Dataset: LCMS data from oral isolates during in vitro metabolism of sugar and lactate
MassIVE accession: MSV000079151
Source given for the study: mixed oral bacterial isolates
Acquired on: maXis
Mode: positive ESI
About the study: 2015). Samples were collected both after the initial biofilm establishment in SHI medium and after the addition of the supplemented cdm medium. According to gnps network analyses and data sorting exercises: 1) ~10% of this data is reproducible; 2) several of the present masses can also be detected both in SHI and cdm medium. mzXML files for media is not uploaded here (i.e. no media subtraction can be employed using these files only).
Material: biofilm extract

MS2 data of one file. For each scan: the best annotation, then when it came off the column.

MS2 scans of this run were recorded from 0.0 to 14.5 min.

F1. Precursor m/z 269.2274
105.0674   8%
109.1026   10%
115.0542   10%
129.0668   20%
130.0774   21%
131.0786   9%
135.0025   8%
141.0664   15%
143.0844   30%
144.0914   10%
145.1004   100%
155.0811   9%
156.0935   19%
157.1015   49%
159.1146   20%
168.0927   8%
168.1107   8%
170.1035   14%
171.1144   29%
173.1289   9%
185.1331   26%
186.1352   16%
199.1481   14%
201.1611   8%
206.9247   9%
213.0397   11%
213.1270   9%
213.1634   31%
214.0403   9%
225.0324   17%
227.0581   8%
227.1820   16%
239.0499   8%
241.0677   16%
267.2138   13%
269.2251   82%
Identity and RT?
The ion is C20H29+. (p = 1.00). Elutes at 11.0 min.
Annotated peaks: 109.1026: C8H13+ | 115.0542: C9H7+ | 143.0844: C11H11+ | 145.1004: C11H13+ | 157.1015: C12H13+ | 159.1146: C12H15+ | 171.1144: C13H15+ (loss of C7H14) | 185.1331: C14H17+ (loss of C6H12) | 199.1481: C15H19+ (loss of C5H10) | 201.1611: C15H21+ (loss of C5H8) | 213.1634: C16H21+ (loss of C4H8) | 269.2251: precursor

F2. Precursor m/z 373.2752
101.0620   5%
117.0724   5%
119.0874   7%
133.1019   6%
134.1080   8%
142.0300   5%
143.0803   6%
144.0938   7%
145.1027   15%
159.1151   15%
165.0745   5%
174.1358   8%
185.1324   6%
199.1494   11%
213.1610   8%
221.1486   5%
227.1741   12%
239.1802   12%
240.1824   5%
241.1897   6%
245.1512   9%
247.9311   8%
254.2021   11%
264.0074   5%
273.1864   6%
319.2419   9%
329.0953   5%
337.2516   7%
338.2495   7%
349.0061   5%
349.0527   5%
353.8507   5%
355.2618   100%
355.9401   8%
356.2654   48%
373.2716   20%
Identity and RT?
The ion is C24H37O3+. (p = 0.99). Elutes at 7.1 min.
Annotated peaks: 133.1019: C10H13+ | 145.1027: C11H13+ | 159.1151: C12H15+ | 185.1324: C14H17+ | 199.1494: C15H19+ | 213.1610: C16H21+ | 239.1802: C18H23+ | 245.1512: C16H21O2+ | 273.1864: C18H25O2+ | 319.2419: C24H31+ (loss of 3 H2O) | 337.2516: C24H33O+ (loss of 2 H2O) | 355.2618: C24H35O2+ (loss of H2O) | 373.2716: precursor

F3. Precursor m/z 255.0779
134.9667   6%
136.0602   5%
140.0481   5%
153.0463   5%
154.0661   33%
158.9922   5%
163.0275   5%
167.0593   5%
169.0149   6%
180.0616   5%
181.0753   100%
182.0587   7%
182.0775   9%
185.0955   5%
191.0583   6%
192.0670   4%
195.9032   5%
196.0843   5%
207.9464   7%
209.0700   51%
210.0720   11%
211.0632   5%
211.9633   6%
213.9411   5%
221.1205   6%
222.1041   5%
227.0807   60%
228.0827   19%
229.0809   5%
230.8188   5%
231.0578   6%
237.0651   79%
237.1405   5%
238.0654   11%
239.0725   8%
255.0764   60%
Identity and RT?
C14H11N2O3+; most likely C14H10N2O3 as [M+H]+. No structure assigned. (p = 0.94). Elutes at 6.0 min.
Annotated peaks: 140.0481: C10H6N+ | 154.0661: C11H8N+ | 167.0593: C11H7N2+ (loss of C3H4O3) | 181.0753: C12H9N2+ (loss of C2H2O3) | 182.0587: C12H8NO+ (loss of C2H3NO2) | 191.0583: C13H7N2+ (loss of CH2O2 + H2O) | 209.0700: C13H9N2O+ (loss of CH2O2) | 227.0807: C13H11N2O2+ (loss of CO) | 237.0651: C14H9N2O2+ (loss of H2O) | 255.0764: precursor
Possible structures for C14H10N2O3 [M+H]+ (probability): 9H-Pyrido(3,4-b)indole-3-carboxylic acid, 1-acetyl-, CC(=O)c1nc(C(=O)O)cc2c1[nH]c1ccccc12 (9%) | O=C(O)c1cc2c([nH]c3ccccc32)c(C=CO)n1 (in silico) (8%) | not listed (83%)

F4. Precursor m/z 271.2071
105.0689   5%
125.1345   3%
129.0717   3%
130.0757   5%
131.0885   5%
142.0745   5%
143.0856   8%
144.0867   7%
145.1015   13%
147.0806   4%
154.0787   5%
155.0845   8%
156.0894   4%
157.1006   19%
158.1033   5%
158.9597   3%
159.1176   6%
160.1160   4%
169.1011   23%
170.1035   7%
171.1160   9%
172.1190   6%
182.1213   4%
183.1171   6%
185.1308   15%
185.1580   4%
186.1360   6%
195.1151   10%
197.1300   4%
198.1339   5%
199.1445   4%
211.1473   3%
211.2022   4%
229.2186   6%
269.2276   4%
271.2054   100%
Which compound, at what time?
The ion is C19H27O+. (p = 0.98). Elutes at 11.3 min.
Annotated peaks: 105.0689: C8H9+ | 143.0856: C11H11+ | 145.1015: C11H13+ | 147.0806: C10H11O+ | 155.0845: C12H11+ | 157.1006: C12H13+ | 159.1176: C12H15+ | 169.1011: C13H13+ | 171.1160: C13H15+ | 183.1171: C14H15+ (loss of C5H12O) | 185.1308: C14H17+ (loss of C5H10O) | 197.1300: C15H17+ (loss of C4H10O) | 211.1473: C16H19+ (loss of C3H8O) | 271.2054: precursor

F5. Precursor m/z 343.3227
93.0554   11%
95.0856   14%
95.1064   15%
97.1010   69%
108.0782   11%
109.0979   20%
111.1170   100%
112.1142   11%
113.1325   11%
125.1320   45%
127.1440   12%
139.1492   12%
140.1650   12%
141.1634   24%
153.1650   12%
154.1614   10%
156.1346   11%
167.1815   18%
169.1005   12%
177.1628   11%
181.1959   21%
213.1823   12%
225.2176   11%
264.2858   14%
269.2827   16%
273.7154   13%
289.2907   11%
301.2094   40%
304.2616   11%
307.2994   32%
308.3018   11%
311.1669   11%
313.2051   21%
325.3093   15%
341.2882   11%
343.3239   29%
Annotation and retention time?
The ion is C21H43O3+. (p = 0.98). Elutes at 12.4 min.
Annotated peaks: 93.0554: C3H9O3+ | 95.0856: C7H11+ | 97.1010: C7H13+ | 111.1170: C8H15+ | 113.1325: C8H17+ | 125.1320: C9H17+ | 139.1492: C10H19+ | 141.1634: C10H21+ | 153.1650: C11H21+ | 177.1628: C13H21+ | 181.1959: C13H25+ | 213.1823: C13H25O2+ | 269.2827: C18H37O+ (loss of C3H6O2) | 289.2907: C21H37+ (loss of 3 H2O) | 307.2994: C21H39O+ (loss of 2 H2O) | 325.3093: C21H41O2+ (loss of H2O) | 343.3239: precursor

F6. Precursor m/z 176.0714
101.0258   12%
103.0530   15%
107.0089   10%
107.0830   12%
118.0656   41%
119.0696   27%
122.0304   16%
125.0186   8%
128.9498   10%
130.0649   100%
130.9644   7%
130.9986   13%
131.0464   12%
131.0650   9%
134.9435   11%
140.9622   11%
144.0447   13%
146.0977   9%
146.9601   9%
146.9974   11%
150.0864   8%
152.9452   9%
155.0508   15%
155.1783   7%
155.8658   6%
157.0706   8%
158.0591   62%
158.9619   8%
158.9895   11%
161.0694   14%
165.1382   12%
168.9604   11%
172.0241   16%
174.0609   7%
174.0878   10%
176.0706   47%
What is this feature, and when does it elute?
C10H10NO2+; most likely C10H9NO2 as [M+H]+. No structure assigned. (p = 0.93). Elutes at 3.5 min.
Annotated peaks: 103.0530: C8H7+ (loss of C2H3NO2) | 118.0656: C8H8N+ (loss of C2H2O2) | 130.0649: C9H8N+ (loss of CH2O2) | 144.0447: C9H6NO+ (loss of CH4O) | 158.0591: C10H8NO+ (loss of H2O) | 176.0706: precursor

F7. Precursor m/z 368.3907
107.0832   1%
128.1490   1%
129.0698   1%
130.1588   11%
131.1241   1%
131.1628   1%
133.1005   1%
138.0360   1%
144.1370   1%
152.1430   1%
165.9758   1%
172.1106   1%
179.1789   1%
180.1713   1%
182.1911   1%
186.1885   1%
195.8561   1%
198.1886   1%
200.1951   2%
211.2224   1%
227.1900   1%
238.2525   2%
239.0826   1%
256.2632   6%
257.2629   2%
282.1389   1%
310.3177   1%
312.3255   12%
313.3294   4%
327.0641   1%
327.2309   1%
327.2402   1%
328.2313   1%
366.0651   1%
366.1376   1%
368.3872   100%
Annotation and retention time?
C24H50NO+; most likely C24H49NO as [M+H]+. No structure assigned. (p = 0.92). Elutes at 14.2 min.
Annotated peaks: 130.1588: C8H20N+ | 144.1370: C8H18NO+ | 152.1430: C10H18N+ | 179.1789: C13H23+ | 182.1911: C12H24N+ | 238.2525: C16H32N+ | 256.2632: C16H34NO+ | 312.3255: C20H42NO+ (loss of C4H8) | 368.3872: precursor
Possible structures for C24H49NO [M+H]+ (probability): N,N-dibutylhexadecanamide, CCCCCCCCCCCCCCCC(=O)N(CCCC)CCCC (29%) | CCCCCCCCCCCCCCCC(=O)N(CC(C)C)CC(C)C (in silico) (10%) | not listed (61%)

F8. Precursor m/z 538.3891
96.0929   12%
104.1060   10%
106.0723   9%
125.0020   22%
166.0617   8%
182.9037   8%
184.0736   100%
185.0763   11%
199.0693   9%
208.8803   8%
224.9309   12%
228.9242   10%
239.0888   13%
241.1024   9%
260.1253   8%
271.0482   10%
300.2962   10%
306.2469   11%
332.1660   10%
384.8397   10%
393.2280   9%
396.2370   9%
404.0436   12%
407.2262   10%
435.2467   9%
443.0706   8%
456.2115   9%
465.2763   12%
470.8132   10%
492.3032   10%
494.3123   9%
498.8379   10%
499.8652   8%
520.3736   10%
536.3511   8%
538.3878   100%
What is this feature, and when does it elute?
Fragments are those of a lysophosphatidylcholine. Mass fits LPC 19:0, C27H56NO7P, as [M+H]+. Elutes at 10.7 min.
Annotated peaks: 104.1060: C5H14NO+ | 166.0617: C5H13NO3P+ | 520.3736: C27H55NO6P+ (loss of H2O) | 538.3878: precursor

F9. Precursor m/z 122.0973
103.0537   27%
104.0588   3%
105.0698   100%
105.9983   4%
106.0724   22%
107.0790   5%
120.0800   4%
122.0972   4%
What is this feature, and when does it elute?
The ion is C8H12N+. (p = 1.00). Elutes at 0.8 min.
Annotated peaks: 105.0698: C8H9+ (loss of NH3) | 122.0972: precursor

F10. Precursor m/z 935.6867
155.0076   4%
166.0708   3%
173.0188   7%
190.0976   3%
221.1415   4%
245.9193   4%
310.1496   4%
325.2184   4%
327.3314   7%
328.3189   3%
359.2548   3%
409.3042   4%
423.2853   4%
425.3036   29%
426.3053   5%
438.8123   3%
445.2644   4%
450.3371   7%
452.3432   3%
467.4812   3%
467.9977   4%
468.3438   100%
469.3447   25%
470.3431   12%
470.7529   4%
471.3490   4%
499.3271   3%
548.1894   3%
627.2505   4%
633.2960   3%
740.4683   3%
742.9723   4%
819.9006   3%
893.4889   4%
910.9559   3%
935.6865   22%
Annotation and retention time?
The ion is C46H101N2O12P2+. Likely class: Glycerophospholipids. (p = 0.98). Elutes at 10.3 min.

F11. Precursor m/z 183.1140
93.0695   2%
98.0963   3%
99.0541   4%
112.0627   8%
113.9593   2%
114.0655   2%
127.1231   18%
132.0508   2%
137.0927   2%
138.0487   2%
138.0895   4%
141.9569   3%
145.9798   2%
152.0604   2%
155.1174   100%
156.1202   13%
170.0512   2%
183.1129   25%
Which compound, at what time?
The ion is C9H15N2O2+. (p = 0.99). Elutes at 2.9 min.
Annotated peaks: 127.1231: C7H15N2+ (loss of C2O2) | 155.1174: C8H15N2O+ (loss of CO) | 183.1129: precursor

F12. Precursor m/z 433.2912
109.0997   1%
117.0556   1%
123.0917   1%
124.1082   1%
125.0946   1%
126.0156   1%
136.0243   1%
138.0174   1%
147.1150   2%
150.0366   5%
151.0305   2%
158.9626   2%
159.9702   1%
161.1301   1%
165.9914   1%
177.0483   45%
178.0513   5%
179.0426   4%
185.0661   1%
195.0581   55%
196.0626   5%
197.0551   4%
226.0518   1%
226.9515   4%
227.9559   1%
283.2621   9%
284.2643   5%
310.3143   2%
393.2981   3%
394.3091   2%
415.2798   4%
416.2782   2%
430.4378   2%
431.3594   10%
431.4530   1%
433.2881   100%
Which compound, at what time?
C25H41N2O2S+; most likely C25H40N2O2S as [M+H]+. No structure assigned. (p = 0.97). Elutes at 13.3 min.
Annotated peaks: 150.0366: C8H8NS+ | 177.0483: C9H9N2S+ | 195.0581: C9H11N2OS+ | 283.2621: C18H35O2+ | 415.2798: C25H39N2OS+ (loss of H2O) | 433.2881: precursor
Possible structures for C25H40N2O2S [M+H]+ (probability): CCCCCCCCCCCCCCCC(=O)OCCNc1nc2ccccc2s1 (in silico) (12%) | not listed (88%)

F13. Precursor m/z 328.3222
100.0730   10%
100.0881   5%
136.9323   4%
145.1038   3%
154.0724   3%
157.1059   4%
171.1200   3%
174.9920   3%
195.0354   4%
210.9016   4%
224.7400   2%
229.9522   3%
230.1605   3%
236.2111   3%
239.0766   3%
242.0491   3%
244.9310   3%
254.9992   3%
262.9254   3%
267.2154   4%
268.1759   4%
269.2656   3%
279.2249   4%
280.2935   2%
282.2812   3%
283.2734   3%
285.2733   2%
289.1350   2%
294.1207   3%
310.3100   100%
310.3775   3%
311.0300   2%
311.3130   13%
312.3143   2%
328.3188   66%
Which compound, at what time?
The ion is C20H42NO2+. (p = 0.95). Elutes at 9.4 min.
Annotated peaks: 310.3100: C20H40NO+ (loss of H2O) | 328.3188: precursor

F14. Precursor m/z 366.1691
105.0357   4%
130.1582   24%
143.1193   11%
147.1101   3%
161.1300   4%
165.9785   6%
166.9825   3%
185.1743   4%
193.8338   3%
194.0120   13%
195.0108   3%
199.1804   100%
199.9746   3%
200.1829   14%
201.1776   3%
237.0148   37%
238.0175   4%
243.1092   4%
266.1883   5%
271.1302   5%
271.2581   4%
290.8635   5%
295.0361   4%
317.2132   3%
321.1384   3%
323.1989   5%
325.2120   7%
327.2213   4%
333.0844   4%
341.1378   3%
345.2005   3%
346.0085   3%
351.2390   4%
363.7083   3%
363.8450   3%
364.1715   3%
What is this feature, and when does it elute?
C18H28N3OS2+; most likely C18H27N3OS2 as [M+H]+. No structure assigned. (p = 0.93). Elutes at 9.5 min.
Annotated peaks: 130.1582: C8H20N+ | 143.1193: C7H15N2O+ | 165.9785: C7H4NS2+ | 199.1804: C11H23N2O+ | 237.0148: C10H9N2OS2+ | 271.1302: C13H23N2S2+ (loss of C5H5NO)

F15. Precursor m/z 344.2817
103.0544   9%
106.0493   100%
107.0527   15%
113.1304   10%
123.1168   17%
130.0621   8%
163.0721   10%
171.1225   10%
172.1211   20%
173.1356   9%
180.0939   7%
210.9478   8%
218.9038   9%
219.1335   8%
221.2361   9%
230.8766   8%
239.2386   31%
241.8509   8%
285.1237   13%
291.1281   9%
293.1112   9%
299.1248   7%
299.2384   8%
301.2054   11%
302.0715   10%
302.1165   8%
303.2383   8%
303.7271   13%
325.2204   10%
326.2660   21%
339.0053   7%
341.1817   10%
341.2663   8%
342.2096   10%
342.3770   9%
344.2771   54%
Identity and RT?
The ion is C19H38NO4+. (p = 0.99). Elutes at 10.3 min.
Annotated peaks: 103.0544: C8H7+ | 106.0493: C3H8NO3+ | 113.1304: C8H17+ | 123.1168: C9H15+ | 239.2386: C16H31O+ | 326.2660: C19H36NO3+ (loss of H2O) | 344.2771: precursor

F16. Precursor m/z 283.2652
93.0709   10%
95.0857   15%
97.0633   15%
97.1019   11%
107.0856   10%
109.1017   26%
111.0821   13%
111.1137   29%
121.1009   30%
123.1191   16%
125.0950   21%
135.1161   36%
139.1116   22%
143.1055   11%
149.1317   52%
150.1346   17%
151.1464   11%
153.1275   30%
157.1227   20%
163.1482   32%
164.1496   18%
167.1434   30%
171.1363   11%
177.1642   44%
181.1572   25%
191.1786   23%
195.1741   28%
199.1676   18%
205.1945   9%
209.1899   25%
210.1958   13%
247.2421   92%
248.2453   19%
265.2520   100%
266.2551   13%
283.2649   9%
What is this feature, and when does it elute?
The ion is C18H35O2+. (p = 1.00). Elutes at 12.5 min.
Annotated peaks: 93.0709: C7H9+ | 95.0857: C7H11+ | 97.0633: C6H9O+ | 97.1019: C7H13+ | 107.0856: C8H11+ | 109.1017: C8H13+ | 121.1009: C9H13+ | 125.0950: C8H13O+ | 135.1161: C10H15+ | 139.1116: C9H15O+ | 143.1055: C8H15O2+ | 149.1317: C11H17+ | 151.1464: C11H19+ | 153.1275: C10H17O+ | 157.1227: C9H17O2+ | 167.1434: C11H19O+ | 171.1363: C10H19O2+ | 181.1572: C12H21O+ | 195.1741: C13H23O+ (loss of C5H12O) | 199.1676: C12H23O2+ (loss of C6H12) | 205.1945: C15H25+ (loss of C3H10O2) | 209.1899: C14H25O+ (loss of C4H10O) | 247.2421: C18H31+ (loss of 2 H2O) | 265.2520: C18H33O+ (loss of H2O) | 283.2649: precursor

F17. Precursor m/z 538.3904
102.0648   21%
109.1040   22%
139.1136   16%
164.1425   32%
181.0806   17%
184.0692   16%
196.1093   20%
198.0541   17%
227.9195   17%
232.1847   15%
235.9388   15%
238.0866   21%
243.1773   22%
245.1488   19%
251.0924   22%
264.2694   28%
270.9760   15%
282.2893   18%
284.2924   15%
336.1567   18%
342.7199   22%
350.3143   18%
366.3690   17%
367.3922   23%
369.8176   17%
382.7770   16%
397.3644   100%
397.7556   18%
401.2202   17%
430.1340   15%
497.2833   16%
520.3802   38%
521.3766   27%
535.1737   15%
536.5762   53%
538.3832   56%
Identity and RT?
Level 4: C27H57NO7P+. Elutes at 12.2 min.
Annotated peaks: 164.1425: C11H18N+ | 196.1093: C7H19NO3P+ | 264.2694: C18H34N+ | 284.2924: C18H38NO+ | 366.3690: C24H48NO+ | 367.3922: C25H51O+ | 397.3644: C25H49O3+ | 520.3802: C27H55NO6P+ (loss of H2O) | 538.3832: precursor
